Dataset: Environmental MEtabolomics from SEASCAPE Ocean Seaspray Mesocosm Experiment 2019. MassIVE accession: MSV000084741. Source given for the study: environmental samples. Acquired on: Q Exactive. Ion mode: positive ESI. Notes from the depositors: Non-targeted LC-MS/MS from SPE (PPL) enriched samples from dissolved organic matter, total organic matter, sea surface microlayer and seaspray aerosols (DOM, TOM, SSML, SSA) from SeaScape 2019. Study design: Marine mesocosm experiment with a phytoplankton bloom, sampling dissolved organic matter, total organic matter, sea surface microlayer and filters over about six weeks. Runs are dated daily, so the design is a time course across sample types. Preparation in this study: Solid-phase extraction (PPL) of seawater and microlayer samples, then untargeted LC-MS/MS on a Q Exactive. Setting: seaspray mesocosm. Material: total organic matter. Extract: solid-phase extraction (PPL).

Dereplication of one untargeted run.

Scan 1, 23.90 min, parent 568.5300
strong (>30%): 264.2684 [C18H34N+]
medium (5-30%): 252.2679 [C17H34N+] 278.2865 282.2790 [C18H36NO+]
weak (<5%): 90.0555 [C3H8NO2+] 121.1013 310.3126 318.7745 406.0907 550.5250
Annotation: Likely formula C35H69NO4 ([M+H]+, ion C35H70NO4+). Class: Sphingolipids.

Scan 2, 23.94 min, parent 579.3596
strong (>30%): 327.0780 [C18H16O4P+]
medium (5-30%): 71.0853 [C5H11+] 85.1010 [C6H13+] 453.2186 [C27H34O4P+]
weak (<5%): 57.0696 320.2287 321.2323 327.0295 327.0442
Annotation: Likely formula C36H51O4P ([M+H]+, ion C36H52O4P+). Class: Organic phosphoric acids and derivatives.
Chance of each structure for C36H51O4P [M+H]+: 0.05 bis(4-nonylphenyl) phenyl phosphate, CCCCCCCCCc1ccc(OP(=O)(Oc2ccccc2)Oc2ccc(CCCCCCCCC)cc2)cc1; 0.05 bis(2-nonylphenyl) phenyl phosphate, CCCCCCCCCc1ccccc1OP(=O)(Oc1ccccc1)Oc1ccccc1CCCCCCCCC; 0.90 none of these

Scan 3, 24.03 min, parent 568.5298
strong (>30%): 264.2688 [C18H34N+]
medium (5-30%): 90.0548 [C3H8NO2+] 252.2687 [C17H34N+] 278.2840 [C19H36N+] 282.2789 [C18H36NO+]
weak (<5%): 95.0855 135.1160 262.2543 266.2861 568.5219
Annotation: Likely formula C35H69NO4 ([M+H]+, ion C35H70NO4+). Class: Sphingolipids.

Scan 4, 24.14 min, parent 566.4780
strong (>30%): 90.0548 [C3H8NO2+]
medium (5-30%): 83.0857 [C6H11+] 97.1013 [C7H13+] 121.1011 [C9H13+] 135.1167 [C10H15+] 219.2115 [C16H27+] 237.2222 266.2484 [C17H32NO+] 326.2692 [C19H36NO3+]
weak (<5%): 107.0857 [C8H11+]
Annotation: Likely formula C34H63NO5 ([M+H]+, ion C34H64NO5+). Class: Carboxylic acids and derivatives.
Chance of each structure for C34H63NO5 [M+H]+: 0.14 COC(=O)CNC(=O)CC(CCCCCCCCCCC(C)C)OC(=O)CCC=CCCCCCCCC(C)C (in silico); 0.86 none of these

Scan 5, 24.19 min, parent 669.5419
strong (>30%): 159.0766 [C6H11N2O3+]
medium (5-30%): 120.0656 [C4H10NO3+] 130.0499 [C5H8NO3+] 326.2695 [C19H36NO3+] 409.3061 [C23H41N2O4+] 427.3163 [C23H43N2O5+]
weak (<5%): 102.0551 201.0861 280.2639 391.2976
Annotation: Likely formula C38H72N2O7 ([M+H]+, ion C38H73N2O7+). Class: Carboxylic acids and derivatives.
Chance of each structure for C38H72N2O7 [M+H]+: 0.30 CC(C)CCCCCCCCCCCC(=O)OC(CCCCCCCCCCCC(C)C)CC(=O)NCC(=O)NC(C(=O)O)C(C)O; 0.70 none of these

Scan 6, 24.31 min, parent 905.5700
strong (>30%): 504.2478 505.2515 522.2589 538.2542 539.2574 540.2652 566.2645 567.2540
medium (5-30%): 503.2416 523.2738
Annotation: No confident match or formula.

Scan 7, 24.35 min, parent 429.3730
strong (>30%): 165.0911 [C10H13O2+]
medium (5-30%): 149.0956 [C10H13O+] 163.1115 [C11H15O+] 175.1120 [C12H15O+] 177.0911 [C11H13O2+] 191.1070 [C12H15O2+] 205.1224 [C13H17O2+] 219.1388 [C14H19O2+] 233.1551 429.3708 [precursor]
Annotation: Composition C29H49O2+; not identified further. Class: Prenol lipids.
Chance of each structure for C29H48O2 [M+H]+: 0.26 Cc1c(C)c2c(c(C)c1O)CCC(C)(C=CCC(C)CCCC(C)CCCC(C)C)O2; 0.74 none of these

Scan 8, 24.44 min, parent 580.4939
strong (>30%): 90.0548 [C3H8NO2+]
medium (5-30%): 69.0700 [C5H9+] 83.0858 [C6H11+] 95.0859 [C7H11+] 97.1015 [C7H13+] 104.0707 [C4H10NO2+] 121.1015 [C9H13+] 135.1167 [C10H15+] 280.2649 340.2874
Annotation: Likely formula C35H65NO5 ([M+H]+, ion C35H66NO5+). Class: Carboxylic acids and derivatives.
Chance of each structure for C35H65NO5 [M+H]+: 0.46 COC(=O)CNC(=O)CC(CCCCCCCCCCCC(C)C)OC(=O)CCC=CCCCCCCCC(C)C; 0.54 none of these

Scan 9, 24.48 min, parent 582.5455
strong (>30%): 278.2841 [C19H36N+]
medium (5-30%): 266.2842 [C18H36N+] 292.2997 [C20H38N+] 296.2939 [C19H38NO+] 310.3103 [C20H40NO+]
weak (<5%): 81.0701 83.0855 95.0858 284.2968 564.5577
Annotation: Composition C36H72NO4+; not identified further.

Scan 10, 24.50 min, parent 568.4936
strong (>30%): 76.0392 [C2H6NO2+] 121.1012 [C9H13+] 135.1169 [C10H15+] 233.2266 [C17H29+] 326.2696 [C19H36NO3+]
medium (5-30%): 81.0698 [C6H9+] 83.0854 [C6H11+] 95.0854 [C7H11+] 97.1010 [C7H13+] 109.1011 [C8H13+]
Annotation: Composition C34H66NO5+; not identified further. Class: Carboxylic acids and derivatives.

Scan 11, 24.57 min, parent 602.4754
strong (>30%): 362.2662 [C20H37NNaO3+]
medium (5-30%): 362.2284 363.2690
weak (<5%): 211.1925 348.2564
Annotation: Likely formula C35H65NO5 ([M+Na]+, ion C35H65NNaO5+). Class: Carboxylic acids and derivatives.
Chance of each structure for C35H65NO5 [M+Na]+: 0.17 2-[9-[(Z)-pentadec-9-enoyl]oxyoctadecanoylamino]acetic acid, CCCCCC=CCCCCCCCC(=O)OC(CCCCCCCCC)CCCCCCCC(=O)NCC(=O)O; 0.13 COC(=O)CNC(=O)CC(CCCCCCCCCCCC(C)C)OC(=O)CCC=CCCCCCCCC(C)C; 0.05 CC(C)CCCCCCCC=CCCC(=O)OC(CCCCCCCCCCCCC(C)C)CC(=O)NCC(=O)O (in silico); 0.65 none of these

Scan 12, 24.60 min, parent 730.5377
strong (>30%): 184.0733 [C5H15NO4P+]
medium (5-30%): 86.0963 [C5H12N+] 124.9996 [C2H6O4P+]
weak (<5%): 60.0809
Annotation: [M+H]+ of PC 32:2, C40H76NO8P (rule-based lipid annotation). Sum composition; the individual chains are not resolved.

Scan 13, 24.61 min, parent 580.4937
strong (>30%): 90.0547 [C3H8NO2+]
medium (5-30%): 81.0699 [C6H9+] 95.0858 [C7H11+] 97.1010 [C7H13+] 121.1015 [C9H13+] 135.1173 [C10H15+] 233.2270 [C17H29+] 280.2651 340.2888
weak (<5%): 124.9083
Annotation: Likely formula C35H65NO5 ([M+H]+, ion C35H66NO5+). Class: Carboxylic acids and derivatives.
Chance of each structure for C35H65NO5 [M+H]+: 0.46 COC(=O)CNC(=O)CC(CCCCCCCCCCCC(C)C)OC(=O)CCC=CCCCCCCCC(C)C; 0.54 none of these

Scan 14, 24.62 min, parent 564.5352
strong (>30%): 278.2841 [C19H36N+]
medium (5-30%): 266.2840 [C18H36N+] 296.2946 [C19H38NO+]
Annotation: Likely formula C36H69NO3 ([M+H]+, ion C36H70NO3+). Class: Sphingolipids.

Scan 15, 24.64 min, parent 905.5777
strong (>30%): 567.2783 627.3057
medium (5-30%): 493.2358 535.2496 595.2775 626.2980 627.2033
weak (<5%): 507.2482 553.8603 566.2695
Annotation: No confident match or formula.

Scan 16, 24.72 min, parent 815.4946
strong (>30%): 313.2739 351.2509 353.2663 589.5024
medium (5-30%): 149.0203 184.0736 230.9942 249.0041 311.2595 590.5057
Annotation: Not annotated.

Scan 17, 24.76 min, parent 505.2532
strong (>30%): 195.0031 [C3H9NaO6P+] 311.2585 [C19H35O3+]
medium (5-30%): 135.1169 [C10H15+] 176.9926 [C3H7NaO5P+] 269.0398 [C6H15NaO8P+] 312.2620
weak (<5%): 83.0854 [C6H11+] 95.0854 [C7H11+] 97.1012 121.1012 [C9H13+]
Annotation: [M+Na]+ of LPG 16:1, C22H43O9P.

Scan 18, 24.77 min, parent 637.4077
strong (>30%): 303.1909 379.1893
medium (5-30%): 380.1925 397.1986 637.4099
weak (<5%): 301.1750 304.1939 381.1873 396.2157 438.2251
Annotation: Unknown.

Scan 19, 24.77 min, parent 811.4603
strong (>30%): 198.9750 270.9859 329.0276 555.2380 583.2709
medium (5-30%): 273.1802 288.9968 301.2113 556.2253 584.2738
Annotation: Unassigned.

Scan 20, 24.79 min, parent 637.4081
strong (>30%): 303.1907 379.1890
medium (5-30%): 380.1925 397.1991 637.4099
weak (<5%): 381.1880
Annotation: Unknown.

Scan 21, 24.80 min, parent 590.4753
strong (>30%): 348.2511 [C19H35NNaO3+] 590.4747 [precursor]
medium (5-30%): 349.2544 362.2666 [C20H37NNaO3+]
weak (<5%): 334.2346
Annotation: Likely formula C34H65NO5 ([M+Na]+, ion C34H65NNaO5+). Class: Carboxylic acids and derivatives.
Chance of each structure for C34H65NO5 [M+Na]+: 0.30 CC(C)CCCCCCCCCCCC(=O)OC(CCCCCCCCCCCC(C)C)CC(=O)NCC(=O)O; 0.19 NAGly 15:0/17:0, CCCCCCCCCCCCCCC(=O)OC(CCCCCCCC)CCCCCCCC(=O)NCC(=O)O; 0.06 CCCCCCCCCCCCCCC(CC(=O)NCC(=O)O)OC(=O)CCCCCCCCCCCC(C)C; 0.45 none of these

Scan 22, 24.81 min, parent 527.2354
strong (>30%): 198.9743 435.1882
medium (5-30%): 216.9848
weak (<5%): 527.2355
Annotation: No confident match or formula.

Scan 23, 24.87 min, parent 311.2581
strong (>30%): 69.0697 [C5H9+] 81.0697 [C6H9+] 83.0853 [C6H11+] 95.0854 [C7H11+] 97.1010 [C7H13+] 121.1011 [C9H13+] 135.1167 [C10H15+] 311.2584 [precursor]
medium (5-30%): 107.0854 [C8H11+] 109.1011 [C8H13+]
Annotation: Composition C19H35O3+; not identified further. Class: Glycerolipids.

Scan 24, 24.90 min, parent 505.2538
strong (>30%): 176.9924 [C3H7NaO5P+] 195.0030 [C3H9NaO6P+] 311.2583 [C19H35O3+]
medium (5-30%): 81.0698 [C6H9+] 95.0854 [C7H11+] 269.0404 [C6H15NaO8P+] 413.2060 [C19H35NaO6P+ (loss of C3H8O3)]
weak (<5%): 83.0855 [C6H11+] 135.1171 [C10H15+] 505.2525 [precursor]
Annotation: [M+Na]+ of LPG 16:1, C22H43O9P.

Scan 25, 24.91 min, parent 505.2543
strong (>30%): 176.9926 [C3H7NaO5P+] 195.0032 [C3H9NaO6P+] 311.2584 [C19H35O3+]
medium (5-30%): 95.0854 [C7H11+] 121.1011 [C9H13+] 213.0009 269.0409 413.2067 [C19H35NaO6P+ (loss of C3H8O3)] 505.2543 [precursor]
weak (<5%): 237.2215 [C16H29O+]
Annotation: [M+Na]+ of LPG 16:1, C22H43O9P.

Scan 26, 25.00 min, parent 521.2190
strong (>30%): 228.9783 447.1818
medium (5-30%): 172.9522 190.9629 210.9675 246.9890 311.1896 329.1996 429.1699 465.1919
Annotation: Unassigned.

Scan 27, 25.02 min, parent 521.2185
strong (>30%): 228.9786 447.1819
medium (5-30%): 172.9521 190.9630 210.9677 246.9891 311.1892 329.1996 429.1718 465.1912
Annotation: Unassigned.

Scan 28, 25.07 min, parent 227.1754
strong (>30%): 100.1119 [C6H14N+] 209.1648 [C12H21N2O+ (loss of H2O)] 227.1754 [precursor]
weak (<5%): 83.0857 96.0806 114.0912 [C6H12NO+] 117.1388 185.0965 199.1121
Annotation: Composition C12H23N2O2+; not identified further.

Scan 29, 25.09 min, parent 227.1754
strong (>30%): 100.1119 [C6H14N+] 209.1647 [C12H21N2O+ (loss of H2O)] 227.1754 [precursor]
medium (5-30%): 114.0910 [C6H12NO+]
weak (<5%): 83.0855 96.0806 171.0800 199.1112
Annotation: Composition C12H23N2O2+; not identified further.

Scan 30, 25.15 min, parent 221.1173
strong (>30%): 165.0547 [C9H9O3+ (loss of C4H8)] 179.1067 [C11H15O2+ (loss of C2H2O)] 221.1172 [precursor]
medium (5-30%): 137.0599 [C8H9O2+ (loss of C5H8O)] 147.1166 [C11H15+ (loss of C2H2O3)] 149.0234 [C8H5O3+ (loss of C5H12)] 161.0961 [C11H13O+ (loss of C2H4O2)] 175.0756 [C11H11O2+ (loss of C2H6O)] 175.1113 [C12H15O+ (loss of CH2O2)] 203.1071 [C13H15O2+ (loss of H2O)]
Annotation: Composition C13H17O3+; not identified further.

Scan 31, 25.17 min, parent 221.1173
strong (>30%): 165.0547 [C9H9O3+ (loss of C4H8)] 179.1066 [C11H15O2+ (loss of C2H2O)] 221.1178 [precursor]
medium (5-30%): 137.0593 [C8H9O2+ (loss of C5H8O)] 147.1172 [C11H15+ (loss of C2H2O3)] 149.0238 [C8H5O3+ (loss of C5H12)] 161.0598 [C10H9O2+ (loss of C3H8O)] 161.0960 [C11H13O+ (loss of C2H4O2)] 175.1119 [C12H15O+ (loss of CH2O2)] 203.1063 [C13H15O2+ (loss of H2O)]
Annotation: Composition C13H17O3+; not identified further.

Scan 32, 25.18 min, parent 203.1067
strong (>30%): 161.0960 [C11H13O+ (loss of C2H2O)] 203.1057 [precursor]
medium (5-30%): 133.0642 [C9H9O+ (loss of C4H6O)] 143.0848 [C11H11+ (loss of C2H4O2)] 147.0798 [C10H11O+ (loss of C3H4O)] 157.1017 [C12H13+ (loss of CH2O2)] 175.0748 [C11H11O2+ (loss of C2H4)] 175.1118 [C12H15O+ (loss of CO)] 185.0951 [C13H13O+ (loss of H2O)]
weak (<5%): 185.0592
Annotation: Composition C13H15O2+; not identified further.

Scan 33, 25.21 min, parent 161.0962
strong (>30%): 161.0961 [precursor]
medium (5-30%): 105.0697 [C8H9+ (loss of C3H4O)] 119.0853 [C9H11+ (loss of C2H2O)] 133.0647 [C9H9O+ (loss of C2H4)] 133.1011 [C10H13+ (loss of CO)]
weak (<5%): 91.0540 [C7H7+ (loss of C4H6O)] 117.0696 [C9H9+ (loss of C2H4O)] 121.0644 [C8H9O+ (loss of C3H4)] 143.0856 [C11H11+ (loss of H2O)] 146.0730 [C10H10O+•]
Annotation: Composition C11H13O+; not identified further. Possibly formed in the source.

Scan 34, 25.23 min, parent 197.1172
strong (>30%): 135.1169 [C10H15+ (loss of CH2O3)] 161.0961 [C11H13O+ (loss of 2 H2O)] 179.1066 [C11H15O2+ (loss of H2O)] 197.1164 [precursor]
medium (5-30%): 107.0855 [C8H11+ (loss of C3H6O3)] 113.0819 133.1012 [C10H13+ (loss of CH2O2 + H2O)] 137.0596 [C8H9O2+ (loss of C3H8O)] 155.0941 169.1009
Annotation: C11H16O3, seen as [M+H]+. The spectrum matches Loliolide, CC1(C)CC(O)CC2(C)OC(=O)C=C12 (MSI level 2). No standard was run, so an isomer is possible. Belongs to Benzofurans.

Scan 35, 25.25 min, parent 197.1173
strong (>30%): 135.1169 [C10H15+ (loss of CH2O3)] 161.0962 [C11H13O+ (loss of 2 H2O)] 179.1068 [C11H15O2+ (loss of H2O)] 197.1179 [precursor]
medium (5-30%): 107.0855 [C8H11+ (loss of C3H6O3)] 113.0823 133.1012 [C10H13+ (loss of CH2O2 + H2O)] 137.0963 [C9H13O+ (loss of C2H4O2)] 151.1119 [C10H15O+ (loss of CH2O2)] 155.0937
Annotation: [M+H]+ of C11H16O3. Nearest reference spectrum Loliolide, CC1(C)CC(O)CC2(C)OC(=O)C=C12; the fit is partial, so an isomer is as likely. Compound class: Organoheterocyclic compounds > Benzofurans.

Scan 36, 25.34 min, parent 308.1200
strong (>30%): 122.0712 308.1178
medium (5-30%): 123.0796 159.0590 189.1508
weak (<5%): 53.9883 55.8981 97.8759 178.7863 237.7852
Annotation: Not annotated.

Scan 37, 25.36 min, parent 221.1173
strong (>30%): 165.0547 [C9H9O3+ (loss of C4H8)] 179.1067 [C11H15O2+ (loss of C2H2O)] 221.1174 [precursor]
medium (5-30%): 133.1014 [C10H13+ (loss of C3H4O3)] 137.0597 [C8H9O2+ (loss of C5H8O)] 149.0235 [C8H5O3+ (loss of C5H12)] 161.0964 [C11H13O+ (loss of C2H4O2)] 175.0749 [C11H11O2+ (loss of C2H6O)] 175.1116 [C12H15O+ (loss of CH2O2)] 203.1065 [C13H15O2+ (loss of H2O)]
Annotation: Composition C13H17O3+; not identified further.

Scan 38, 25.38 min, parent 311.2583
strong (>30%): 81.0697 [C6H9+] 83.0854 [C6H11+] 95.0852 [C7H11+] 311.2589 [precursor]
medium (5-30%): 69.0698 [C5H9+] 93.0698 [C7H9+] 97.1013 [C7H13+] 109.1013 [C8H13+] 121.1010 [C9H13+] 135.1167 [C10H15+]
Annotation: Composition C19H35O3+; not identified further. Class: Glycerolipids.
